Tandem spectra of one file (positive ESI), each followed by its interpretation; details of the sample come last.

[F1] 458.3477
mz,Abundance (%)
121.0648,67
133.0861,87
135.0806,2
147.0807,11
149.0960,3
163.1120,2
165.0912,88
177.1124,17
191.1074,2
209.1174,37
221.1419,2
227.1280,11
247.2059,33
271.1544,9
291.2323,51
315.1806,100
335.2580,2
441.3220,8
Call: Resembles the [M+NH4]+ spectrum of MG 18:3 (m/z 370.2952); the precursor differs by +C4H8O2. 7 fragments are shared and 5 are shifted. Ion C25H48NO6+, neutral C25H44O6. The scaffold is a hypothesis. Retention time: 6.8 min.
Annotated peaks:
- 121.0648 C8H9O+
- 147.0807 C10H11O+
- 165.0912 C10H13O2+
- 209.1174 C12H17O3+
- 227.1280 C12H19O4+
- 247.2059 C17H27O+
- 271.1544 C14H23O5+
- 315.1806 C16H27O6+

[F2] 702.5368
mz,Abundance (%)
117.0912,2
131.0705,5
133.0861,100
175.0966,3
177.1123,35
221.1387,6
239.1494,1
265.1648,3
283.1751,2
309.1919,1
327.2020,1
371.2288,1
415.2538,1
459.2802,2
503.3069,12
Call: Likely formula C35H72O12 ([M+NH4]+, ion C35H76NO12+). Retention time: 7.2 min.
Candidates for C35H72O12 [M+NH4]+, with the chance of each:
- 26% CCCCCCCCCCCCCOCCOCCOCCOCCOCCOCCOCCOCCOCCOCCOCCO
- 11% CC(C)CCCCCCCCCCOCCOCCOCCOCCOCCOCCOCCOCCOCCOCCOCCO
- 63% not listed
Annotated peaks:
- 131.0705 C6H11O3+
- 133.0861 C6H13O3+
- 177.1123 C8H17O4+
- 221.1387 C10H21O5+
- 503.3069 C22H47O12+

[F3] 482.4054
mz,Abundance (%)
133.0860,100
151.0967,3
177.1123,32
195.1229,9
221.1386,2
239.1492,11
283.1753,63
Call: Likely formula C25H52O7 ([M+NH4]+, ion C25H56NO7+). Class: Organooxygen compounds. Retention time: 7.7 min.
Candidates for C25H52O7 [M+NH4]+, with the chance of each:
- 24% CCCCCCCCCCCCCOCCOCCOCCOCCOCCOCCO
- 8% CCCCCCCCCCCC(C)OCCOCCOCCOCCOCCOCCO (in silico)
- 68% not listed
Annotated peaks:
- 195.1229 C8H19O5+
- 239.1492 C10H23O6+
- 283.1753 C12H27O7+

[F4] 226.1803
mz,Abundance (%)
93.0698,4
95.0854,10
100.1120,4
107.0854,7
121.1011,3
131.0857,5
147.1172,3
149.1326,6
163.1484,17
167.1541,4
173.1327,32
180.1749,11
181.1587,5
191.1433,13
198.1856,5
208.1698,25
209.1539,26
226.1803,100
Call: The ion is C13H24NO2+. Retention time: 9.8 min.
Annotated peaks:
- 93.0698 C7H9+
- 95.0854 C7H11+
- 100.1120 C6H14N+
- 107.0854 C8H11+
- 121.1011 C9H13+
- 131.0857 C10H11+ (C3H13NO2 lost)
- 147.1172 C11H15+ (C2H9NO2 lost)
- 149.1326 C11H17+ (C2H7NO2 lost)
- 163.1484 C12H19+ (CH5NO2 lost)
- 173.1327 C13H17+ (2 H2O + NH3 lost)
- 180.1749 C12H22N+ (CH2O2 lost)
- 181.1587 C12H21O+ (CH3NO lost)
- 191.1433 C13H19O+ (H2O + NH3 lost)
- 198.1856 C12H24NO+ (CO lost)
- 208.1698 C13H22NO+ (H2O lost)
- 209.1539 C13H21O2+ (NH3 lost)
- 226.1803 C13H24NO2+ precursor

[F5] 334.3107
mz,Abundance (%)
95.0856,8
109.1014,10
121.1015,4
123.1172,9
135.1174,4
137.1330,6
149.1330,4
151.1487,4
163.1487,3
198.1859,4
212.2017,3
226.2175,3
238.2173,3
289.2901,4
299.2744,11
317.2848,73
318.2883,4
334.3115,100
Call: The ion is C22H40NO+. Retention time: 10.4 min.
Annotated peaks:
- 95.0856 C7H11+
- 109.1014 C8H13+
- 121.1015 C9H13+
- 123.1172 C9H15+
- 135.1174 C10H15+
- 137.1330 C10H17+
- 149.1330 C11H17+
- 151.1487 C11H19+
- 163.1487 C12H19+
- 198.1859 C12H24NO+
- 212.2017 C13H26NO+
- 289.2901 C21H37+ (CH3NO lost)
- 299.2744 C22H35+ (H2O + NH3 lost)
- 317.2848 C22H37O+ (NH3 lost)
- 334.3115 C22H40NO+ precursor

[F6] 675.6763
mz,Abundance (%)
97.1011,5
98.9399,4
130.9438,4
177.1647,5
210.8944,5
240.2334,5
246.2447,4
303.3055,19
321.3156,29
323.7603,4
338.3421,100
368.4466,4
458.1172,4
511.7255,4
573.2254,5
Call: The ion is C44H87N2O2+. Retention time: 13.7 min.
Annotated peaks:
- 97.1011 C7H13+
- 177.1647 C13H21+
- 303.3055 C22H39+
- 321.3156 C22H41O+
- 338.3421 C22H44NO+

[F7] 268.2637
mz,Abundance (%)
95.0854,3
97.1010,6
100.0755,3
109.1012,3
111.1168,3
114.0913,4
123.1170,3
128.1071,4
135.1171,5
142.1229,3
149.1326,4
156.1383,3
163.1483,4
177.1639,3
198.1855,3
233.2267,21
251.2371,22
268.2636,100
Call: The ion is C17H34NO+. Retention time: 13.8 min.
Annotated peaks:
- 95.0854 C7H11+
- 97.1010 C7H13+
- 100.0755 C5H10NO+
- 109.1012 C8H13+
- 111.1168 C8H15+
- 114.0913 C6H12NO+
- 123.1170 C9H15+
- 128.1071 C7H14NO+
- 135.1171 C10H15+
- 142.1229 C8H16NO+
- 156.1383 C9H18NO+
- 198.1855 C12H24NO+ (C5H10 lost)
- 233.2267 C17H29+ (H2O + NH3 lost)
- 251.2371 C17H31O+ (NH3 lost)
- 268.2636 C17H34NO+ precursor

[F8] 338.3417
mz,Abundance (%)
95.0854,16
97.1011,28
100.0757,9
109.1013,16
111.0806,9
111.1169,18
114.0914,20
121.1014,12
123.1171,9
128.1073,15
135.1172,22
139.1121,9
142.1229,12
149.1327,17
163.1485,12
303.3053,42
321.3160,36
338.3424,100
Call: Likely formula C22H43NO ([M+H]+, ion C22H44NO+). Retention time: 14.4 min.
Annotated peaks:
- 95.0854 C7H11+
- 97.1011 C7H13+
- 100.0757 C5H10NO+
- 109.1013 C8H13+
- 111.0806 C7H11O+
- 111.1169 C8H15+
- 114.0914 C6H12NO+
- 121.1014 C9H13+
- 123.1171 C9H15+
- 128.1073 C7H14NO+
- 135.1172 C10H15+
- 139.1121 C9H15O+
- 142.1229 C8H16NO+
- 149.1327 C11H17+
- 163.1485 C12H19+
- 303.3053 C22H39+ (H2O + NH3 lost)
- 321.3160 C22H41O+ (NH3 lost)
- 338.3424 C22H44NO+ precursor

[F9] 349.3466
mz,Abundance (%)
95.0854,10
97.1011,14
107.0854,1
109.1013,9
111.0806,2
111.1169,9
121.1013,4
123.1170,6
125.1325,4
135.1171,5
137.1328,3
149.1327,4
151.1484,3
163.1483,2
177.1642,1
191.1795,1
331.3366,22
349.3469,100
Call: The ion is C24H45O+. Retention time: 16.4 min.
Annotated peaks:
- 95.0854 C7H11+
- 97.1011 C7H13+
- 107.0854 C8H11+
- 109.1013 C8H13+
- 111.0806 C7H11O+
- 111.1169 C8H15+
- 121.1013 C9H13+
- 123.1170 C9H15+
- 125.1325 C9H17+
- 135.1171 C10H15+
- 137.1328 C10H17+
- 149.1327 C11H17+
- 151.1484 C11H19+
- 163.1483 C12H19+
- 177.1642 C13H21+
- 191.1795 C14H23+
- 331.3366 C24H43+ (H2O lost)
- 349.3469 C24H45O+ precursor

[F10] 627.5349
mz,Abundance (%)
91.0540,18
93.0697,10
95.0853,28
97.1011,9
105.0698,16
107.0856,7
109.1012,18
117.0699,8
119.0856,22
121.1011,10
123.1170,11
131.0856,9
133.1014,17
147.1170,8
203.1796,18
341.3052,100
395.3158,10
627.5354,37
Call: The ion is C41H71O4+. Retention time: 17.0 min.
Annotated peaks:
- 91.0540 C7H7+
- 93.0697 C7H9+
- 95.0853 C7H11+
- 97.1011 C7H13+
- 105.0698 C8H9+
- 107.0856 C8H11+
- 109.1012 C8H13+
- 117.0699 C9H9+
- 119.0856 C9H11+
- 121.1011 C9H13+
- 123.1170 C9H15+
- 131.0856 C10H11+
- 133.1014 C10H13+
- 147.1170 C11H15+
- 203.1796 C15H23+
- 341.3052 C21H41O3+
- 395.3158 C24H43O4+
- 627.5354 C41H71O4+ precursor

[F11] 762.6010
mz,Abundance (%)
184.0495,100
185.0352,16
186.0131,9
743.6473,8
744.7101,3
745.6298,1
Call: The ion is C42H85NO8P+. Class: Glycerophospholipids. Retention time: 21.9 min.

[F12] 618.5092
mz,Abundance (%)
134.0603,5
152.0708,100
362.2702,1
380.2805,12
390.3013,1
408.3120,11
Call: Best ion formula, uncertain: C38H68NO5+. Retention time: 22.0 min.
Annotated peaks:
- 134.0603 C8H8NO+
- 152.0708 C8H10NO2+
- 380.2805 C22H38NO4+
- 408.3120 C24H42NO4+

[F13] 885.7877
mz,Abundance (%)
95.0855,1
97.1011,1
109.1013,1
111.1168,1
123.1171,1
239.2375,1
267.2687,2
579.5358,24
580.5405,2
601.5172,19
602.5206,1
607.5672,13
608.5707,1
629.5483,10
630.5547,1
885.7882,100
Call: Likely formula C55H106O6 ([M+Na]+, ion C55H106NaO6+). Retention time: 29.3 min.
Annotated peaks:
- 95.0855 C7H11+
- 109.1013 C8H13+
- 239.2375 C16H31O+
- 267.2687 C18H35O+
- 579.5358 C37H71O4+
- 601.5172 C37H70NaO4+
- 607.5672 C39H75O4+
- 629.5483 C39H74NaO4+
- 885.7882 C55H106NaO6+ precursor

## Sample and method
Instrument: LTQ Velos ETD
Run type: pooled QC
Method: lipidomics LC-MS/MS positive mode
Title: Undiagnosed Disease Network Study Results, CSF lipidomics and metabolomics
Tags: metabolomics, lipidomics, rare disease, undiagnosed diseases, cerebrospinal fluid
